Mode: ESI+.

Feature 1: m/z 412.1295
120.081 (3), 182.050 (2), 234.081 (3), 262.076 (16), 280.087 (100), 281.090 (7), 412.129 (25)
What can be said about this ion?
Ion C16H22N5O6S+, likely [M+H]+ of C16H21N5O6S; structure open. Likely class: Purine nucleosides. tR 3.4 min.
Peaks:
- 412.129 C16H22N5O6S+ precursor
- 280.087 C11H14N5O2S+ loss of C5H8O4
- 262.076 C11H12N5OS+ loss of C5H10O5
Chance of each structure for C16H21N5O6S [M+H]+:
- 0.15 CSc1nc(NCC=C(C)C(=O)O)c2ncn(C3OC(CO)C(O)C3O)c2n1 (in silico)
- 0.85 other

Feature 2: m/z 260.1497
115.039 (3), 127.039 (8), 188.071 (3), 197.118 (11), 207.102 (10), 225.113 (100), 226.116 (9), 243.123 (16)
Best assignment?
Composition C12H22NO5+; not identified further. tR 3.4 min.
Peaks:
- 243.123 C12H19O5+ loss of NH3
- 225.113 C12H17O4+ loss of H2O + NH3
- 207.102 C12H15O3+ loss of 2 H2O + NH3
- 197.118 C11H17O3+ loss of CH5NO2
- 127.039 C6H7O3+ loss of C6H15NO2

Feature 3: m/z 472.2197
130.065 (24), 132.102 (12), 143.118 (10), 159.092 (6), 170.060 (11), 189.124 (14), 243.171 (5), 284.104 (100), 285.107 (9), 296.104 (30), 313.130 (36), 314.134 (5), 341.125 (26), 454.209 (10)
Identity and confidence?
Ion C23H30N5O6+, likely [M+H]+ of C23H29N5O6; structure open. tR 3.6 min.
Peaks:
- 454.209 C23H28N5O5+ loss of H2O
- 341.125 C17H17N4O4+ loss of C6H13NO2
- 313.130 C16H17N4O3+ loss of C7H13NO3
- 296.104 C16H14N3O3+ loss of C7H16N2O3
- 284.104 C15H14N3O3+ loss of C8H16N2O3
- 243.171 C12H23N2O3+
- 189.124 C8H17N2O3+
- 170.060 C11H8NO+
- 159.092 C10H11N2+
- 143.118 C7H15N2O+
- 132.102 C6H14NO2+
- 130.065 C9H8N+

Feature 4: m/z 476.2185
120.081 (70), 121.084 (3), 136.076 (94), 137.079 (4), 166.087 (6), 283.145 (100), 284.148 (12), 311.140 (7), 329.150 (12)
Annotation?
Ion C27H30N3O5+, likely [M+H]+ of C27H29N3O5; structure open. Likely class: Polypeptides. tR 3.6 min.
Peaks:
- 329.150 C18H21N2O4+ loss of C9H9NO
- 311.140 C18H19N2O3+ loss of C9H11NO2
- 283.145 C17H19N2O2+ loss of C10H11NO3
- 166.087 C9H12NO2+
- 136.076 C8H10NO+
- 120.081 C8H10N+
Chance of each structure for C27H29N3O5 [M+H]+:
- 0.49 Phe-Tyr-Phe, NC(Cc1ccccc1)C(=O)NC(Cc1ccc(O)cc1)C(=O)NC(Cc1ccccc1)C(=O)O
- 0.13 Tyr-Phe-Phe, NC(Cc1ccc(O)cc1)C(=O)NC(Cc1ccccc1)C(=O)NC(Cc1ccccc1)C(=O)O
- 0.11 Phe-Phe-Tyr, NC(Cc1ccccc1)C(=O)NC(Cc1ccccc1)C(=O)NC(Cc1ccc(O)cc1)C(=O)O
- 0.27 other

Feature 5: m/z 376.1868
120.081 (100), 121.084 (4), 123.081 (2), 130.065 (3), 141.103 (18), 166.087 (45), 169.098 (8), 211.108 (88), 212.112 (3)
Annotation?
Ion C19H26N3O5+, likely [M+H]+ of C19H25N3O5; structure open. Likely class: Carboxylic acids and derivatives. tR 3.6 min.
Peaks:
- 211.108 C10H15N2O3+ loss of C9H11NO2
- 169.098 C8H13N2O2+
- 166.087 C9H12NO2+
- 141.103 C7H13N2O+
- 120.081 C8H10N+
Chance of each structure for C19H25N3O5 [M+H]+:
- 0.22 CC(C)CC1NC(=O)C(CC(=O)NC(Cc2ccccc2)C(=O)O)NC1=O (in silico)
- 0.78 other

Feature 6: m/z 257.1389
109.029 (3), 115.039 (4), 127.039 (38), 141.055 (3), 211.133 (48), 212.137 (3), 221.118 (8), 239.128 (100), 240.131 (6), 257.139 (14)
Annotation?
Best ion formula, uncertain: C13H21O5+. tR 4.0 min.
Peaks:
- 257.139 C13H21O5+ precursor
- 239.128 C13H19O4+ loss of H2O
- 221.118 C13H17O3+ loss of 2 H2O
- 211.133 C12H19O3+ loss of CH2O2
- 127.039 C6H7O3+ loss of C7H14O2
- 115.039 C5H7O3+ loss of C8H14O2

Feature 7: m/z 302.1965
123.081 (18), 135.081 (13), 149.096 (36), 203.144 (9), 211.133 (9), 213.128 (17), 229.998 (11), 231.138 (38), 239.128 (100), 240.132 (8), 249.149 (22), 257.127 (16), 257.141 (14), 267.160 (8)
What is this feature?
Ion C15H28NO5+, likely [M+NH4]+ of C15H24O5; structure open. tR 4.0 min.
Peaks:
- 267.160 C15H23O4+ loss of H2O + NH3
- 249.149 C15H21O3+ loss of 2 H2O + NH3
- 239.128 C13H19O4+ loss of C2H9NO
- 231.138 C15H19O2+ loss of H9NO3
- 213.128 C15H17O+ loss of H11NO4
- 211.133 C12H19O3+ loss of C3H9NO2
- 203.144 C14H19O+ loss of CH9NO4
- 149.096 C10H13O+ loss of C5H15NO4
- 135.081 C9H11O+ loss of C6H17NO4
- 123.081 C8H11O+ loss of C7H17NO4

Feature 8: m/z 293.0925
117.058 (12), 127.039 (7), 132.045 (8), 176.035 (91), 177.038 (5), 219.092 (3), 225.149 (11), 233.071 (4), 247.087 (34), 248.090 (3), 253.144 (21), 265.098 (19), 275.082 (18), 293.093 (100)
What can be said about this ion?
Ion C17H13N2O3+, likely [M+H]+ of C17H12N2O3; structure open. tR 4.5 min.
Peaks:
- 293.093 C17H13N2O3+ precursor
- 275.082 C17H11N2O2+ loss of H2O
- 265.098 C16H13N2O2+ loss of CO
- 247.087 C16H11N2O+ loss of CH2O2
- 233.071 C15H9N2O+ loss of C2H4O2
- 176.035 C9H6NO3+ loss of C8H7N
- 132.045 C8H6NO+ loss of C9H7NO2
- 127.039 C6H7O3+ loss of C11H6N2
- 117.058 C8H7N+•

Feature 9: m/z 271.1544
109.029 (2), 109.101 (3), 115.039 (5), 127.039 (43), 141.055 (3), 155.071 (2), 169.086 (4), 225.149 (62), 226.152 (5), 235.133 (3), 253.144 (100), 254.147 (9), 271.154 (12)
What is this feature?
Ion C14H23O5+, likely [M+H]+ of C14H22O5; structure open. tR 4.5 min.
Peaks:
- 271.154 C14H23O5+ precursor
- 253.144 C14H21O4+ loss of H2O
- 225.149 C13H21O3+ loss of CH2O2
- 127.039 C6H7O3+ loss of C8H16O2
- 115.039 C5H7O3+ loss of C9H16O2

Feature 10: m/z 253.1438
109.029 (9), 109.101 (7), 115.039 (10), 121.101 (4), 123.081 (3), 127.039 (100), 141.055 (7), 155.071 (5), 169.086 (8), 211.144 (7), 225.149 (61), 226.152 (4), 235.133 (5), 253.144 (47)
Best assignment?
Composition C14H21O4+; not identified further. Possibly an in-source product of scan 9. tR 4.5 min.
Peaks:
- 253.144 C14H21O4+ precursor
- 235.133 C14H19O3+ loss of H2O
- 225.149 C13H21O3+ loss of CO
- 169.086 C9H13O3+ loss of C5H8O
- 155.071 C8H11O3+ loss of C6H10O
- 141.055 C7H9O3+ loss of C7H12O
- 127.039 C6H7O3+ loss of C8H14O
- 115.039 C5H7O3+ loss of C9H14O
- 109.101 C8H13+ loss of C6H8O4
- 109.029 C6H5O2+ loss of C8H16O2

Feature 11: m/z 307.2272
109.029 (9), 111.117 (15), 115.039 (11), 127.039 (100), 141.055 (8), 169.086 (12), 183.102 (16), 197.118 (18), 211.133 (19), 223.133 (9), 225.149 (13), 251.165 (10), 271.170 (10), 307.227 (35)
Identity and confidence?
Composition C19H31O3+; not identified further. tR 4.9 min.
Peaks:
- 307.227 C19H31O3+ precursor
- 251.165 C15H23O3+ loss of C4H8
- 225.149 C13H21O3+ loss of C6H10
- 223.133 C13H19O3+ loss of C6H12
- 211.133 C12H19O3+ loss of C7H12
- 197.118 C11H17O3+ loss of C8H14
- 183.102 C10H15O3+ loss of C9H16
- 169.086 C9H13O3+ loss of C10H18
- 141.055 C7H9O3+ loss of C12H22
- 127.039 C6H7O3+ loss of C13H24
- 115.039 C5H7O3+ loss of C14H24
- 111.117 C8H15+ loss of C11H16O3
- 109.029 C6H5O2+ loss of C13H26O

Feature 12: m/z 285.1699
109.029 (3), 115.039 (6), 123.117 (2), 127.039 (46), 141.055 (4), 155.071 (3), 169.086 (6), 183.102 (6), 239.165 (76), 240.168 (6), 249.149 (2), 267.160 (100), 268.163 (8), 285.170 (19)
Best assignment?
Composition C15H25O5+; not identified further. tR 5.0 min.
Peaks:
- 285.170 C15H25O5+ precursor
- 267.160 C15H23O4+ loss of H2O
- 239.165 C14H23O3+ loss of CH2O2
- 183.102 C10H15O3+ loss of C5H10O2
- 169.086 C9H13O3+ loss of C6H12O2
- 141.055 C7H9O3+ loss of C8H16O2
- 127.039 C6H7O3+ loss of C9H18O2
- 115.039 C5H7O3+ loss of C10H18O2

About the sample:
Organism or sample type: Streptomyces sp.
MS platform: Q Exactive
Method: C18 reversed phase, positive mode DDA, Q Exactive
Extract: methanol
Material: culture extract
Time: 14 days
Medium: ISP-2 agar
Project: 100 actinobacteria strains in ISP-2 media
Tags: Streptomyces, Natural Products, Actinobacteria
